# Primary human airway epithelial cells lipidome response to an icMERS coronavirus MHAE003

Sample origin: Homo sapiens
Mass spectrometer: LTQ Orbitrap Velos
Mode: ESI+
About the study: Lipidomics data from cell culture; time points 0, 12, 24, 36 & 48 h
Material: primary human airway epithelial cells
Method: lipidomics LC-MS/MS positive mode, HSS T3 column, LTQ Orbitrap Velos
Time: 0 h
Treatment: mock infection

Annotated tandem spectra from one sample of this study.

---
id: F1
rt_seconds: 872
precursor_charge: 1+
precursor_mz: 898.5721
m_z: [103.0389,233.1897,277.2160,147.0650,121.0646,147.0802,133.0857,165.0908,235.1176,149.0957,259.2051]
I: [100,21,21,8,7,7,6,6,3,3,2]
Ion C44H84NO17+, likely [M+NH4]+ of C44H80O17; structure open. Estimated probability 0.97.
Annotated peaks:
- 277.2160 C18H29O2+
- 233.1897 C16H25O+
- 165.0908 C10H13O2+
- 147.0802 C10H11O+
- 147.0650 C6H11O4+
- 133.0857 C6H13O3+
- 121.0646 C8H9O+
- 103.0389 C4H7O3+
Candidates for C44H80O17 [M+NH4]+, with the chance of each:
- CCCCCCCCc1ccc(OCCOCCOCCOCCOCCOCCOCCOCCOCCOCCOCCOCCOCCOCCOCC(=O)O)cc1 (26%)
- CC(C)(C)CC(C)(C)c1ccc(OCCOCCOCCOCCOCCOCCOCCOCCOCCOCCOCCOCCOCCOCCOCC(=O)O)cc1 (in silico) (9%)
- not listed (65%)

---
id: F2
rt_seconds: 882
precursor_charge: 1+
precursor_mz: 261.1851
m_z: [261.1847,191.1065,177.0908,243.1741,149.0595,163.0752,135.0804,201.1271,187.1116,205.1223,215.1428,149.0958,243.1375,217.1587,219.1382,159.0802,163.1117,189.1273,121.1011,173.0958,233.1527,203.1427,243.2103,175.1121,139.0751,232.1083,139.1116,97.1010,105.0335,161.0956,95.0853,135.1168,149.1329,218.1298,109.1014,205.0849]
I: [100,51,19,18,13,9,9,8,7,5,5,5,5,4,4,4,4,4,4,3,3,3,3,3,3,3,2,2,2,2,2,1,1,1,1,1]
Ion C17H25O2+, likely [M+H]+ of C17H24O2; structure open. Estimated probability 0.85.
Annotated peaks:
- 261.1847 C17H25O2+ (precursor)
- 243.1741 C17H23O+ loss of H2O
- 233.1527 C15H21O2+ loss of C2H4
- 219.1382 C14H19O2+ loss of C3H6
- 217.1587 C15H21O+ loss of C2H4O
- 215.1428 C15H19O+ loss of C2H6O
- 205.1223 C13H17O2+ loss of C4H8
- 203.1427 C14H19O+ loss of C3H6O
- 201.1271 C14H17O+ loss of C3H8O
- 191.1065 C12H15O2+ loss of C5H10
- 189.1273 C13H17O+ loss of C4H8O
- 187.1116 C13H15O+ loss of C4H10O
- 177.0908 C11H13O2+ loss of C6H12
- 175.1121 C12H15O+ loss of C5H10O
- 173.0958 C12H13O+ loss of C5H12O
- 163.1117 C11H15O+ loss of C6H10O
- 163.0752 C10H11O2+ loss of C7H14
- 159.0802 C11H11O+
- 149.0958 C10H13O+
- 149.0595 C9H9O2+
- 139.1116 C9H15O+
- 139.0751 C8H11O2+
- 135.0804 C9H11O+
- 121.1011 C9H13+

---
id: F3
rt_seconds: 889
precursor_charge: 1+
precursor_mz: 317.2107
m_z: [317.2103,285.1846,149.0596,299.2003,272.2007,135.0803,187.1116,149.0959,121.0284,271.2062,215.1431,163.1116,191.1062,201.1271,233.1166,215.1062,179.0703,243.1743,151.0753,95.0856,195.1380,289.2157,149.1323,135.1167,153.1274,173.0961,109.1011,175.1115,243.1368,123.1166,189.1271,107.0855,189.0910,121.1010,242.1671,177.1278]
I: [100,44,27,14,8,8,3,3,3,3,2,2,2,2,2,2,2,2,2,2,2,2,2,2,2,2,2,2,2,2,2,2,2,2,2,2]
Composition C20H29O3+; not identified further. Estimated probability 1.00.
Annotated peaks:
- 317.2103 C20H29O3+ (precursor)
- 299.2003 C20H27O2+ loss of H2O
- 289.2157 C19H29O2+ loss of CO
- 285.1846 C19H25O2+ loss of CH4O
- 271.2062 C19H27O+ loss of CH2O2
- 243.1743 C17H23O+ loss of C3H6O2
- 233.1166 C14H17O3+ loss of C6H12
- 215.1431 C15H19O+
- 215.1062 C14H15O2+
- 201.1271 C14H17O+
- 195.1380 C12H19O2+
- 191.1062 C12H15O2+
- 187.1116 C13H15O+
- 179.0703 C10H11O3+
- 175.1115 C12H15O+
- 173.0961 C12H13O+
- 163.1116 C11H15O+
- 153.1274 C10H17O+
- 151.0753 C9H11O2+
- 149.1323 C11H17+
- 149.0959 C10H13O+
- 149.0596 C9H9O2+
- 135.1167 C10H15+
- 135.0803 C9H11O+
- 121.0284 C7H5O2+
- 109.1011 C8H13+
- 95.0856 C7H11+

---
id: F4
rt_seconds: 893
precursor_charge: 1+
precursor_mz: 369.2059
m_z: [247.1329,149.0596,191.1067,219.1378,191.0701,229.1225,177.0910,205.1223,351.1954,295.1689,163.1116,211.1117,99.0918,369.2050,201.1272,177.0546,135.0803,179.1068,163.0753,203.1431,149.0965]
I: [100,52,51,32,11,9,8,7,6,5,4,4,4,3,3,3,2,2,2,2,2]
Ion formula probably C23H29O4+. Estimated probability 0.78.
Annotated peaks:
- 369.2050 C23H29O4+ (precursor)
- 351.1954 C23H27O3+ loss of H2O
- 295.1689 C20H23O2+ loss of C3H6O2
- 247.1329 C15H19O3+
- 229.1225 C15H17O2+
- 219.1378 C14H19O2+
- 211.1117 C15H15O+
- 205.1223 C13H17O2+
- 191.1067 C12H15O2+
- 191.0701 C11H11O3+
- 177.0910 C11H13O2+
- 163.1116 C11H15O+
- 149.0596 C9H9O2+

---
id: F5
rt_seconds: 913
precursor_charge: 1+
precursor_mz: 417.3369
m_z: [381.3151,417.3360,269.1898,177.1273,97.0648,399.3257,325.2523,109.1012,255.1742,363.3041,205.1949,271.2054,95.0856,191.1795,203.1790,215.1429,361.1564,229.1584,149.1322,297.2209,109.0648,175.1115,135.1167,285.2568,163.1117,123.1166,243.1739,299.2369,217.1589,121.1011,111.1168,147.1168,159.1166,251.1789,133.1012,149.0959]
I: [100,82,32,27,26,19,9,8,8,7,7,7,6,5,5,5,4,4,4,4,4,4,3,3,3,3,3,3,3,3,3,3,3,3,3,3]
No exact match. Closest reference: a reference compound, CC(CCCC(C)C1CCC2C3C(O)CC4=CC(=O)CCC4(C)C3CCC12C)C(=O)O ([M+H]+ 431.3156), shifted by -13.9793 (+H2 -O). Likely C27H44O3, observed as [M+H]+. The formula is firmer than the structure.
Annotated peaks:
- 417.3360 C27H45O3+ (precursor)
- 399.3257 C27H43O2+ loss of H2O
- 381.3151 C27H41O+ loss of 2 H2O
- 363.3041 C27H39+ loss of 3 H2O
- 271.2054 C19H27O+
- 243.1739 C17H23O+
- 229.1584 C16H21O+
- 215.1429 C15H19O+
- 177.1273 C12H17O+
- 175.1115 C12H15O+
- 163.1117 C11H15O+
- 159.1166 C12H15+
- 149.1322 C11H17+
- 149.0959 C10H13O+
- 147.1168 C11H15+
- 135.1167 C10H15+
- 133.1012 C10H13+
- 123.1166 C9H15+
- 121.1011 C9H13+
- 109.1012 C8H13+
- 97.0648 C6H9O+
- 95.0856 C7H11+
